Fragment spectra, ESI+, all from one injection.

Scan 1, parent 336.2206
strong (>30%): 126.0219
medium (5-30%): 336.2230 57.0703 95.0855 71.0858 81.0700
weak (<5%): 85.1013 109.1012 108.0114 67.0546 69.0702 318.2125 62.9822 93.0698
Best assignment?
Ion C16H34NO4S+, likely [M+H]+ of C16H33NO4S; structure open. It comes off at 341 s.
Peaks:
  57.0703 = C4H9+
  71.0858 = C5H11+
  81.0700 = C6H9+
  85.1013 = C6H13+
  95.0855 = C7H11+
  108.0114 = C2H6NO2S+
  109.1012 = C8H13+
  126.0219 = C2H8NO3S+
  336.2230 = precursor
Structure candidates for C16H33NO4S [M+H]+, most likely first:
  N-tetradecanoyl-taurine, CCCCCCCCCCCCCC(=O)NCCS(=O)(=O)O 0.49
  none of these 0.51

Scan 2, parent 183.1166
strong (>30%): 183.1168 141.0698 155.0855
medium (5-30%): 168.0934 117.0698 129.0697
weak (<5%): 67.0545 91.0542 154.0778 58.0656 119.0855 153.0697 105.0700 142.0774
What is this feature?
The ion is C14H15+. It comes off at 307 s.
Peaks:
  67.0545 = C5H7+
  91.0542 = C7H7+
  117.0698 = C9H9+
  119.0855 = C9H11+
  129.0697 = C10H9+
  141.0698 = C11H9+
  153.0697 = C12H9+
  155.0855 = C12H11+
  168.0934 = C13H12+•
  183.1168 = precursor

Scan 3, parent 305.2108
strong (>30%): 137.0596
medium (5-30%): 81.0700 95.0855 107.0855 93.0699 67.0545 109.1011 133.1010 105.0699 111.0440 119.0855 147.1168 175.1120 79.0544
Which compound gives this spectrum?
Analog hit: FA 18:4;O | [M+H-H2O]+ | delta +30.0106 | +CH2O. That gives C19H29O3+. Treat the relationship as a lead only. It comes off at 344 s.
Peaks:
  67.0545 = C5H7+
  79.0544 = C6H7+
  81.0700 = C6H9+
  93.0699 = C7H9+
  95.0855 = C7H11+
  105.0699 = C8H9+
  107.0855 = C8H11+
  109.1011 = C8H13+
  119.0855 = C9H11+
  133.1010 = C10H13+
  137.0596 = C8H9O2+
  147.1168 = C11H15+
  175.1120 = C12H15O+

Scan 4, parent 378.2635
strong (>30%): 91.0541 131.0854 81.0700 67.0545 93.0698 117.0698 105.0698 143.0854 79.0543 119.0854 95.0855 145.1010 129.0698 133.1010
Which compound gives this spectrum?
The ion is C22H36NO4+. It comes off at 355 s.
Peaks:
  67.0545 = C5H7+
  79.0543 = C6H7+
  81.0700 = C6H9+
  91.0541 = C7H7+
  93.0698 = C7H9+
  95.0855 = C7H11+
  105.0698 = C8H9+
  117.0698 = C9H9+
  119.0854 = C9H11+
  129.0698 = C10H9+
  131.0854 = C10H11+
  133.1010 = C10H13+
  143.0854 = C11H11+

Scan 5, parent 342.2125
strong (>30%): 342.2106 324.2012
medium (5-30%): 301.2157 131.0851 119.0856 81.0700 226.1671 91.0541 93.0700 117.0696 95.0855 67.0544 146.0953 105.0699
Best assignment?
Level 4: C14H31NO8 | [M+H]+. It comes off at 362 s.
Peaks:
  67.0544 = C5H7+
  81.0700 = C6H9+
  91.0541 = C7H7+
  93.0700 = C7H9+
  95.0855 = C7H11+
  105.0699 = C8H9+
  117.0696 = C9H9+
  119.0856 = C9H11+
  131.0851 = C10H11+
  324.2012 = C14H30NO7+
  342.2106 = precursor

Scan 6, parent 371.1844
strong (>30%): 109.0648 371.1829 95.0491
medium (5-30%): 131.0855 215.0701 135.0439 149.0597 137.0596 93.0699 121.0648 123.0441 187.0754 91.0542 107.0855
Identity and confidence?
The ion is C22H27O5+. It comes off at 323 s.
Peaks:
  91.0542 = C7H7+
  93.0699 = C7H9+
  95.0491 = C6H7O+
  107.0855 = C8H11+
  109.0648 = C7H9O+
  121.0648 = C8H9O+
  123.0441 = C7H7O2+
  131.0855 = C10H11+
  135.0439 = C8H7O2+
  137.0596 = C8H9O2+
  149.0597 = C9H9O2+
  187.0754 = C12H11O2+
  215.0701 = C13H11O3+
  371.1829 = precursor

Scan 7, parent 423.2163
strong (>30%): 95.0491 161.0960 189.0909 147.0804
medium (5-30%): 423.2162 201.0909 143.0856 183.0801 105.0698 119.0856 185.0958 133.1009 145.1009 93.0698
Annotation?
The ion is C26H31O5+. It comes off at 367 s.
Peaks:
  93.0698 = C7H9+
  95.0491 = C6H7O+
  105.0698 = C8H9+
  119.0856 = C9H11+
  133.1009 = C10H13+
  143.0856 = C11H11+
  147.0804 = C10H11O+
  161.0960 = C11H13O+
  183.0801 = C13H11O+
  185.0958 = C13H13O+
  189.0909 = C12H13O2+
  201.0909 = C13H13O2+
  423.2162 = precursor

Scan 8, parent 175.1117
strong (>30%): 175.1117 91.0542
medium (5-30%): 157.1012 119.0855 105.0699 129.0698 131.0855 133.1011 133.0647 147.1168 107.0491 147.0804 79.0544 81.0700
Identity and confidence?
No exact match. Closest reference: Dihydrojasmonic Acid, CCCCCC1C(=O)CCC1CC(=O)O ([M+H-2H2O]+ 177.1274), shifted by -2.0157 (-H2). Ion formula C12H15O+. The scaffold is a hypothesis. It comes off at 317 s.
Peaks:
  79.0544 = C6H7+
  81.0700 = C6H9+
  91.0542 = C7H7+
  105.0699 = C8H9+
  107.0491 = C7H7O+
  119.0855 = C9H11+
  129.0698 = C10H9+
  131.0855 = C10H11+
  133.0647 = C9H9O+
  133.1011 = C10H13+
  147.0804 = C10H11O+
  147.1168 = C11H15+
  157.1012 = C12H13+
  175.1117 = precursor

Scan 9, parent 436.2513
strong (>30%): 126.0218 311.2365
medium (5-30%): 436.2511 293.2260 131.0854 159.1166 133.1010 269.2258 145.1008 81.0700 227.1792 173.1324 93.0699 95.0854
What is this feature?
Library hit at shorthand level: FA 22:6 amide of taurine | C24H37NO4S | [M+H]+. Double-bond position and branching are not determined. Belongs to N-acyl amide. It comes off at 372 s.
Peaks:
  93.0699 = C7H9+
  95.0854 = C7H11+
  126.0218 = C2H8NO3S+
  131.0854 = C10H11+
  133.1010 = C10H13+
  159.1166 = C12H15+
  173.1324 = C13H17+
  227.1792 = C17H23+
  269.2258 = C20H29+
  293.2260 = C22H29+
  311.2365 = C22H31O+
  436.2511 = precursor

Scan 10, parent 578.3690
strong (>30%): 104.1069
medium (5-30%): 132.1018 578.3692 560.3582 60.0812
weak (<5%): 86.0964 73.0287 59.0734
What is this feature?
Tentative composition C32H52NO8+. It comes off at 325 s.
Peaks:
  60.0812 = C3H10N+
  73.0287 = C3H5O2+
  86.0964 = C5H12N+
  104.1069 = C5H14NO+
  132.1018 = C6H14NO2+
  560.3582 = C32H50NO7+
  578.3692 = precursor

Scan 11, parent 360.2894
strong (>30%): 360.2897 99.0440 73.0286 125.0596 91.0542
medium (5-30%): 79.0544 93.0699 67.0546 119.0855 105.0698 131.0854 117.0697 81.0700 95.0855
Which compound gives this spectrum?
Tentative composition C23H38NO2+. It comes off at 359 s.
Peaks:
  67.0546 = C5H7+
  73.0286 = C3H5O2+
  79.0544 = C6H7+
  81.0700 = C6H9+
  91.0542 = C7H7+
  93.0699 = C7H9+
  95.0855 = C7H11+
  99.0440 = C5H7O2+
  105.0698 = C8H9+
  117.0697 = C9H9+
  119.0855 = C9H11+
  125.0596 = C7H9O2+
  131.0854 = C10H11+
  360.2897 = precursor

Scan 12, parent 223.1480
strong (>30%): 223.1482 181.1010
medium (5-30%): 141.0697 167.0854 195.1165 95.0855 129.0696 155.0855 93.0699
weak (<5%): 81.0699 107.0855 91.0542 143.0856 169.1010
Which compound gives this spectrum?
The ion is C17H19+. It comes off at 300 s.
Peaks:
  81.0699 = C6H9+
  91.0542 = C7H7+
  93.0699 = C7H9+
  95.0855 = C7H11+
  107.0855 = C8H11+
  129.0696 = C10H9+
  141.0697 = C11H9+
  143.0856 = C11H11+
  155.0855 = C12H11+
  167.0854 = C13H11+
  169.1010 = C13H13+
  181.1010 = C14H13+
  195.1165 = C15H15+
  223.1482 = precursor

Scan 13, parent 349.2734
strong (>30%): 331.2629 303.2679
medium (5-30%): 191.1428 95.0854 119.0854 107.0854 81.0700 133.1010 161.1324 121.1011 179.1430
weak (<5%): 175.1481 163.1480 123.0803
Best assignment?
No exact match. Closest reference: Prostaglandin A1, CCCCCC(O)C=CC1C=CC(=O)C1CCCCCCC(=O)O ([M+H-H2O]+ 319.2268), shifted by +30.0470 (+C2H6). Ion formula C22H37O3+. Treat the relationship as a lead only. It comes off at 358 s.
Peaks:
  81.0700 = C6H9+
  95.0854 = C7H11+
  107.0854 = C8H11+
  119.0854 = C9H11+
  121.1011 = C9H13+
  123.0803 = C8H11O+
  133.1010 = C10H13+
  161.1324 = C12H17+
  163.1480 = C12H19+
  175.1481 = C13H19+
  191.1428 = C13H19O+
  303.2679 = C21H35O+
  331.2629 = C22H35O2+

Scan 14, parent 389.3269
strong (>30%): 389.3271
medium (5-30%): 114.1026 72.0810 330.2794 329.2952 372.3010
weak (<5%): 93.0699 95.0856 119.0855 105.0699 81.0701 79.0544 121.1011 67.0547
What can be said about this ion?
Tentative composition C23H41N4O+. It comes off at 342 s.
Peaks:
  67.0547 = C5H7+
  72.0810 = C4H10N+
  79.0544 = C6H7+
  81.0701 = C6H9+
  93.0699 = C7H9+
  95.0856 = C7H11+
  105.0699 = C8H9+
  114.1026 = C5H12N3+
  119.0855 = C9H11+
  121.1011 = C9H13+
  329.2952 = C22H37N2+
  330.2794 = C22H36NO+
  372.3010 = C23H38N3O+
  389.3271 = precursor

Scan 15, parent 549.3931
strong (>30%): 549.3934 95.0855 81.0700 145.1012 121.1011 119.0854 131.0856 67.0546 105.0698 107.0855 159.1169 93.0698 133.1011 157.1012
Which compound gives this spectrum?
C36H53O4+ fits the precursor and fragments; [M+H]+ of C36H52O4. Structure not assigned. It comes off at 343 s.
Peaks:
  67.0546 = C5H7+
  81.0700 = C6H9+
  93.0698 = C7H9+
  95.0855 = C7H11+
  105.0698 = C8H9+
  107.0855 = C8H11+
  119.0854 = C9H11+
  121.1011 = C9H13+
  131.0856 = C10H11+
  133.1011 = C10H13+
  157.1012 = C12H13+
  159.1169 = C12H15+
  549.3934 = precursor

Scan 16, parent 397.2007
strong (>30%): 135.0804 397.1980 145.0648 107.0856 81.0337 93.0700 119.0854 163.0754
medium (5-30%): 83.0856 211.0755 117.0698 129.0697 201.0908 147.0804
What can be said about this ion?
Tentative composition C24H29O5+. It comes off at 337 s.
Peaks:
  81.0337 = C5H5O+
  83.0856 = C6H11+
  93.0700 = C7H9+
  107.0856 = C8H11+
  117.0698 = C9H9+
  119.0854 = C9H11+
  129.0697 = C10H9+
  135.0804 = C9H11O+
  145.0648 = C10H9O+
  147.0804 = C10H11O+
  163.0754 = C10H11O2+
  201.0908 = C13H13O2+
  211.0755 = C14H11O2+
  397.1980 = precursor

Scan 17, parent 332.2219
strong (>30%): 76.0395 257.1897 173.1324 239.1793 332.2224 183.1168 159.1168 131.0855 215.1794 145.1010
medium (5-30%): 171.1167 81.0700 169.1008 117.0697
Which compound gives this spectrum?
The ion is C20H30NO3+. Class: Carboxylic acids and derivatives. It comes off at 305 s.
Peaks:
  76.0395 = C2H6NO2+
  81.0700 = C6H9+
  117.0697 = C9H9+
  131.0855 = C10H11+
  159.1168 = C12H15+
  169.1008 = C13H13+
  171.1167 = C13H15+
  173.1324 = C13H17+
  183.1168 = C14H15+
  215.1794 = C16H23+
  239.1793 = C18H23+
  257.1897 = C18H25O+
  332.2224 = precursor

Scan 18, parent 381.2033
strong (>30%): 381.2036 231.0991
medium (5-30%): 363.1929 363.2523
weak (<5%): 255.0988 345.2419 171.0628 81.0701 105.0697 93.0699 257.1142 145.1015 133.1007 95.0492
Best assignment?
Ion C22H30NaO4+, likely [M+Na]+ of C22H30O4; structure open. It comes off at 336 s.
Peaks:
  81.0701 = C6H9+
  171.0628 = C6H12NaO4+
  231.0991 = C12H16NaO3+
  255.0988 = C14H16NaO3+
  363.1929 = C22H28NaO3+
  381.2036 = precursor

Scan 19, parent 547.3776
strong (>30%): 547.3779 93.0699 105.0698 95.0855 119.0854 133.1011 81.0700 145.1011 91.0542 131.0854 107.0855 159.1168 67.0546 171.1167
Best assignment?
Formula C36H50O4 ([M+H]+), rings plus double bonds: 12. No structure assigned. It comes off at 343 s.
Peaks:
  67.0546 = C5H7+
  81.0700 = C6H9+
  91.0542 = C7H7+
  93.0699 = C7H9+
  95.0855 = C7H11+
  105.0698 = C8H9+
  107.0855 = C8H11+
  119.0854 = C9H11+
  131.0854 = C10H11+
  133.1011 = C10H13+
  159.1168 = C12H15+
  171.1167 = C13H15+
  547.3779 = precursor

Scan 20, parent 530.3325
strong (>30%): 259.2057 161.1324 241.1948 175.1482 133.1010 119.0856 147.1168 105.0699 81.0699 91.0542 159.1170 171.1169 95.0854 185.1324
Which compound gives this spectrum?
Ion C27H48NO9+, likely [M+NH4]+ of C27H44O9; structure open. It comes off at 350 s.
Peaks:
  81.0699 = C6H9+
  91.0542 = C7H7+
  95.0854 = C7H11+
  105.0699 = C8H9+
  119.0856 = C9H11+
  133.1010 = C10H13+
  147.1168 = C11H15+
  159.1170 = C12H15+
  161.1324 = C12H17+
  171.1169 = C13H15+
  175.1482 = C13H19+
  185.1324 = C14H17+
  241.1948 = C18H25+
  259.2057 = C18H27O+

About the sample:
Source given for the study: environmental samples
MS platform: Q Exactive
Method: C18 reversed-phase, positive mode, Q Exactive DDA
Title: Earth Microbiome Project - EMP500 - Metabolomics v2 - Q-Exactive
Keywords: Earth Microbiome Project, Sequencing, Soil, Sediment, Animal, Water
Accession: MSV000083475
